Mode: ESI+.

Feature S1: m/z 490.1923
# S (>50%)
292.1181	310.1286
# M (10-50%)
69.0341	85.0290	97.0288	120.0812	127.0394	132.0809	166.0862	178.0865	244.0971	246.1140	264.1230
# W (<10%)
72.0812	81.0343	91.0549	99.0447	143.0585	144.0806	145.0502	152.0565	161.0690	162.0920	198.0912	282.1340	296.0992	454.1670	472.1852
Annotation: C21H32NO12+; most likely C21H31NO12 as [M+H]+. No structure assigned. Elutes at 0.4 min.
Fragment ions: 310.1286 C15H20NO6+ | 296.0992 C10H18NO9+ | 292.1181 C15H18NO5+ | 282.1340 C14H20NO5+ | 264.1230 C14H18NO4+ | 246.1140 C14H16NO3+ | 244.0971 C14H14NO3+ | 198.0912 C13H12NO+ | 178.0865 C10H12NO2+ | 166.0862 C9H12NO2+ | 162.0920 C10H12NO+ | 152.0565 C4H10NO5+ | 145.0502 C6H9O4+ | 144.0806 C10H10N+ | 132.0809 C9H10N+ | 127.0394 C6H7O3+ | 120.0812 C8H10N+ | 99.0447 C5H7O2+ | 97.0288 C5H5O2+ | 91.0549 C7H7+ | 85.0290 C4H5O2+ | 81.0343 C5H5O+ | 72.0812 C4H10N+ | 69.0341 C4H5O+
Candidates for C21H31NO12 [M+H]+, with the chance of each: O=C(O)C(Cc1ccccc1)NCC1(O)OCC(O)C(OC2OC(CO)C(O)C(O)C2O)C1O: 19% | O=C(O)C(Cc1ccccc1)NCC1(O)OC(CO)C(OC2OC(CO)C(O)C(O)C2O)C1O (in silico): 5% | other: 76%

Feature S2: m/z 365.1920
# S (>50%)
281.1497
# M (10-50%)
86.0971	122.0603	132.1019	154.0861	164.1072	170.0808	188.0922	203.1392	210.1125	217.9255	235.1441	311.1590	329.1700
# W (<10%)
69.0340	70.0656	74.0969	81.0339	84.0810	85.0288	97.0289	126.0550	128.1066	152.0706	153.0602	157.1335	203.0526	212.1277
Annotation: C15H29N2O8+; most likely C15H28N2O8 as [M+H]+. No structure assigned. Likely class: Carboxylic acids and derivatives. Elutes at 0.4 min.
Fragment ions: 281.1497 C14H21N2O4+ loss of CH8O4 | 235.1441 C13H19N2O2+ | 203.1392 C9H19N2O3+ | 188.0922 C8H14NO4+ | 170.0808 C8H12NO3+ | 164.1072 C10H14NO+ | 157.1335 C8H17N2O+ | 154.0861 C8H12NO2+ | 152.0706 C8H10NO2+ | 132.1019 C6H14NO2+ | 128.1066 C7H14NO+ | 126.0550 C6H8NO2+ | 122.0603 C7H8NO+ | 97.0289 C5H5O2+ | 86.0971 C5H12N+ | 85.0288 C4H5O2+ | 84.0810 C5H10N+ | 81.0339 C5H5O+ | 74.0969 C4H12N+ | 70.0656 C4H8N+ | 69.0340 C4H5O+

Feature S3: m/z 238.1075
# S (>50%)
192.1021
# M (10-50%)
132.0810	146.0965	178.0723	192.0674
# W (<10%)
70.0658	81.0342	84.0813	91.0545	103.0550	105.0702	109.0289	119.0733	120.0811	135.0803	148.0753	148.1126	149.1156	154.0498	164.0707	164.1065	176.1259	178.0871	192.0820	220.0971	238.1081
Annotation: Level 3: C12H15NO4 | [M+H]+ | CC(NC(Cc1ccccc1)C(=O)O)C(=O)O or isomer. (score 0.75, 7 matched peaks). Elutes at 0.5 min.
Fragment ions: 238.1081 precursor | 192.1021 C11H14NO2+ loss of CH2O2 | 146.0965 C10H12N+ loss of C2H4O4 | 120.0811 C8H10N+ | 105.0702 C8H9+ | 103.0550 C8H7+

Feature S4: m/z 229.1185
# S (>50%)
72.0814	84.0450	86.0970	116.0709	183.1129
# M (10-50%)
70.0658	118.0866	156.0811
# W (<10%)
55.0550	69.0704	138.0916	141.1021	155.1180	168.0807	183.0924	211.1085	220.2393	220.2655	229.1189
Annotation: [M+H]+ of Pyroglutamylvaline (C10H16N2O4); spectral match. CC(C)C(NC(=O)C1CCC(=O)N1)C(=O)O. (Organic acids and derivatives / Carboxylic acids and derivatives). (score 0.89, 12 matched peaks). Elutes at 0.6 min.
Fragment ions: 229.1189 precursor | 211.1085 C10H15N2O3+ loss of H2O | 183.1129 C9H15N2O2+ loss of CH2O2 | 155.1180 C8H15N2O+ loss of C2H2O3 | 138.0916 C8H12NO+ loss of C2H5NO3 | 118.0866 C5H12NO2+ | 116.0709 C5H10NO2+ | 86.0970 C5H12N+ | 84.0450 C4H6NO+ | 72.0814 C4H10N+ valine immonium | 70.0658 C4H8N+ pyrrolinium (proline/pyrrolidine immonium) | 69.0704 C5H9+ | 55.0550 C4H7+

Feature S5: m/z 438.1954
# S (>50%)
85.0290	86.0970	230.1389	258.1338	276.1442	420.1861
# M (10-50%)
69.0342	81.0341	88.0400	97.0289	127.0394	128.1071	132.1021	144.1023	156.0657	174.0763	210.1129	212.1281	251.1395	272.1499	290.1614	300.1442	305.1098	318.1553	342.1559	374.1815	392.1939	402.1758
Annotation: Ion formula C18H32NO11+; adduct and structure open. Elutes at 0.4 min.
Fragment ions: 402.1758 C18H28NO9+ loss of 2 H2O | 374.1815 C17H28NO8+ loss of CH2O2 + H2O | 342.1559 C16H24NO7+ loss of C2H8O4 | 318.1553 C14H24NO7+ | 300.1442 C14H22NO6+ | 290.1614 C13H24NO6+ | 276.1442 C12H22NO6+ | 272.1499 C13H22NO5+ | 258.1338 C12H20NO5+ | 230.1389 C11H20NO4+ | 212.1281 C11H18NO3+ | 210.1129 C11H16NO3+ | 174.0763 C7H12NO4+ | 156.0657 C7H10NO3+ | 144.1023 C7H14NO2+ | 132.1021 C6H14NO2+ | 128.1071 C7H14NO+ | 127.0394 C6H7O3+ | 97.0289 C5H5O2+ | 88.0400 C3H6NO2+ | 86.0970 C5H12N+ | 85.0290 C4H5O2+ | 81.0341 C5H5O+ | 69.0342 C4H5O+

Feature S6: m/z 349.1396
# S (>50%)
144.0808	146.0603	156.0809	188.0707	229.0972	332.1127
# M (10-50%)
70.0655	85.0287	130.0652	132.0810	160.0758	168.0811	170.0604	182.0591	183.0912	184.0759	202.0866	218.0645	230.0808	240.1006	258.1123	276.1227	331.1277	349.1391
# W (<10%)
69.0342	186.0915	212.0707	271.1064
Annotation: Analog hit: 1-beta-D-Glucopyranosyl-L-tryptophan | NC(Cc1cn(C2OC(CO)C(O)C(O)C2O)c2ccccc12)C(=O)O | [M+H]+ | delta -18.0106 | -H2O. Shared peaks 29, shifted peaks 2. Ion formula C17H21N2O6+. Probably water lost: an anhydro form, or an in-source dehydration ion of the same compound; the site is not known. Treat the relationship as a lead only. Elutes at 0.6 min.
Fragment ions: 349.1391 precursor | 258.1123 C15H16NO3+ loss of C2H5NO3 | 240.1006 C12H16O5+• | 229.0972 C13H13N2O2+ | 212.0707 C13H10NO2+ | 202.0866 C12H12NO2+ | 188.0707 C11H10NO2+ | 186.0915 C12H12NO+ | 184.0759 C12H10NO+ | 170.0604 C11H8NO+ | 168.0811 C12H10N+ | 160.0758 C10H10NO+ | 156.0809 C11H10N+ | 146.0603 C9H8NO+ | 144.0808 C10H10N+ | 132.0810 C9H10N+ | 130.0652 C9H8N+ | 85.0287 C4H5O2+

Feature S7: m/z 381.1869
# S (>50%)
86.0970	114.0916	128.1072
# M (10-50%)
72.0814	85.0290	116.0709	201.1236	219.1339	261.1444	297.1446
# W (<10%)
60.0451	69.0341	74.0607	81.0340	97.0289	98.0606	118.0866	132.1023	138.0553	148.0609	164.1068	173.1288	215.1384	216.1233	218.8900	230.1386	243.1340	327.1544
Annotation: C15H29N2O9+; most likely C15H28N2O9 as [M+H]+. No structure assigned. Elutes at 0.4 min.
Fragment ions: 297.1446 C14H21N2O5+ loss of CH8O4 | 261.1444 C11H21N2O5+ | 243.1340 C11H19N2O4+ | 230.1386 C11H20NO4+ | 219.1339 C9H19N2O4+ | 216.1233 C10H18NO4+ | 201.1236 C9H17N2O3+ | 173.1288 C8H17N2O2+ | 164.1068 C10H14NO+ | 148.0609 C5H10NO4+ | 138.0553 C7H8NO2+ | 132.1023 C6H14NO2+ | 128.1072 C7H14NO+ | 118.0866 C5H12NO2+ | 116.0709 C5H10NO2+ | 114.0916 C6H12NO+ | 98.0606 C5H8NO+ | 97.0289 C5H5O2+ | 86.0970 C5H12N+ | 85.0290 C4H5O2+ | 81.0340 C5H5O+ | 74.0607 C3H8NO+ | 72.0814 C4H10N+ | 69.0341 C4H5O+ | 60.0451 C2H6NO+

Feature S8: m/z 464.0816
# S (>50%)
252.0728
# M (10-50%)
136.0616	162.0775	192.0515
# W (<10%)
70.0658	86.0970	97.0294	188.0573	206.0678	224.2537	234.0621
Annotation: C14H18N5O11P, seen as [M+H]+. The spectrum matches 2-[[9-[(2S,3S,4R,5R)-3,4-dihydroxy-5-(phosphonooxymethyl)oxolan-2-yl]purin-6-yl]amino]butanedioic acid, O=C(O)CC(Nc1ncnc2c1ncn2C1OC(COP(=O)(O)O)C(O)C1O)C(=O)O (MSI level 2). Belongs to Purine nucleotides. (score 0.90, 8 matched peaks). Elutes at 0.4 min.
Fragment ions: 206.0678 C8H8N5O2+ | 188.0573 C8H6N5O+ | 97.0294 C5H5O2+

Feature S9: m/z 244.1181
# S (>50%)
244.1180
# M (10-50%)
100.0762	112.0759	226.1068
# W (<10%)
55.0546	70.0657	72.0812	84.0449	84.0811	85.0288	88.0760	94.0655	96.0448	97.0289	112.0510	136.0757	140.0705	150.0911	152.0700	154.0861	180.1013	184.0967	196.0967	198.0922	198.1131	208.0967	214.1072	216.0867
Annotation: Ion formula C11H18NO5+; adduct and structure open. Elutes at 0.5 min.
Fragment ions: 244.1180 precursor | 216.0867 C9H14NO5+ loss of C2H4 | 214.1072 C10H16NO4+ loss of CH2O | 208.0967 C11H14NO3+ loss of 2 H2O | 198.1131 C10H16NO3+ loss of CH2O2 | 196.0967 C10H14NO3+ loss of CH4O2 | 184.0967 C9H14NO3+ loss of C2H4O2 | 154.0861 C8H12NO2+ loss of C3H6O3 | 150.0911 C9H12NO+ loss of C2H6O4 | 140.0705 C7H10NO2+ | 136.0757 C8H10NO+ | 112.0759 C6H10NO+ | 100.0762 C5H10NO+ | 97.0289 C5H5O2+ | 96.0448 C5H6NO+ | 94.0655 C6H8N+ | 88.0760 C4H10NO+ | 85.0288 C4H5O2+ | 84.0811 C5H10N+ | 84.0449 C4H6NO+ | 72.0812 C4H10N+ | 70.0657 C4H8N+ | 55.0546 C4H7+

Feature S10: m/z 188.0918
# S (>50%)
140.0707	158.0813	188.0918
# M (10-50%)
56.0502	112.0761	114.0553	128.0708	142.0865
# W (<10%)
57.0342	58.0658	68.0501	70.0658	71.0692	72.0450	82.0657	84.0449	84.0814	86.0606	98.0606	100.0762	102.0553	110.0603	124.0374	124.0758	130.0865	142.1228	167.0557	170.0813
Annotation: Ion formula C8H14NO4+; adduct and structure open. Elutes at 0.3 min.
Fragment ions: 188.0918 precursor | 170.0813 C8H12NO3+ loss of H2O | 158.0813 C7H12NO3+ loss of CH2O | 142.0865 C7H12NO2+ loss of CH2O2 | 140.0707 C7H10NO2+ loss of CH4O2 | 130.0865 C6H12NO2+ loss of C2H2O2 | 128.0708 C6H10NO2+ loss of C2H4O2 | 114.0553 C5H8NO2+ loss of C3H6O2 | 112.0761 C6H10NO+ loss of C2H4O3 | 110.0603 C6H8NO+ loss of C2H6O3 | 98.0606 C5H8NO+ loss of C3H6O3 | 86.0606 C4H8NO+ | 84.0814 C5H10N+ | 84.0449 C4H6NO+ | 82.0657 C5H8N+ | 70.0658 C4H8N+ | 57.0342 C3H5O+ | 56.0502 C3H6N+

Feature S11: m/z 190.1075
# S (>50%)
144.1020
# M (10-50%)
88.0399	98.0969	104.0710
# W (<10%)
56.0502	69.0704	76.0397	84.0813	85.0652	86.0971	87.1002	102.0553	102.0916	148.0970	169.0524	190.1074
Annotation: Ion formula C8H16NO4+; adduct and structure open. Elutes at 0.4 min.
Fragment ions: 190.1074 precursor | 144.1020 C7H14NO2+ loss of CH2O2 | 104.0710 C4H10NO2+ loss of C4H6O2 | 102.0916 C5H12NO+ loss of C3H4O3 | 98.0969 C6H12N+ loss of C2H4O4 | 88.0399 C3H6NO2+ | 86.0971 C5H12N+ | 85.0652 C5H9O+

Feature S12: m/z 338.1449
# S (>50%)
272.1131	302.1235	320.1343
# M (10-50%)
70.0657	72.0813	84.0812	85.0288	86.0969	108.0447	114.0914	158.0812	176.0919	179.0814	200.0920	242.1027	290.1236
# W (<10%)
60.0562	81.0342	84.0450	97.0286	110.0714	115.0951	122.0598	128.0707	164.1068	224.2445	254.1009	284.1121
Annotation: Ion formula C13H24NO9+; adduct and structure open. Elutes at 0.4 min.
Fragment ions: 320.1343 C13H22NO8+ loss of H2O | 302.1235 C13H20NO7+ loss of 2 H2O | 290.1236 C12H20NO7+ loss of CH4O2 | 272.1131 C12H18NO6+ loss of CH6O3 | 242.1027 C11H16NO5+ loss of C2H8O4 | 200.0920 C9H14NO4+ | 176.0919 C7H14NO4+ | 164.1068 C10H14NO+ | 158.0812 C7H12NO3+ | 128.0707 C6H10NO2+ | 122.0598 C7H8NO+ | 114.0914 C6H12NO+ | 108.0447 C6H6NO+ | 97.0286 C5H5O2+ | 86.0969 C5H12N+ | 85.0288 C4H5O2+ | 84.0812 C5H10N+ | 84.0450 C4H6NO+ | 81.0342 C5H5O+ | 72.0813 C4H10N+ | 70.0657 C4H8N+

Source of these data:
The study covers: Botrytis cinerea, Bacillus subtilis
MS platform: Q Exactive HF
Preparation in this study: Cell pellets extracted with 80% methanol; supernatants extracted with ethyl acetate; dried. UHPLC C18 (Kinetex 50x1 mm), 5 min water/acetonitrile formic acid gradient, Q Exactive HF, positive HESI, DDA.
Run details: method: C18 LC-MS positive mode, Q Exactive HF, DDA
Dataset: Botrytis-Bacillus - Interaction
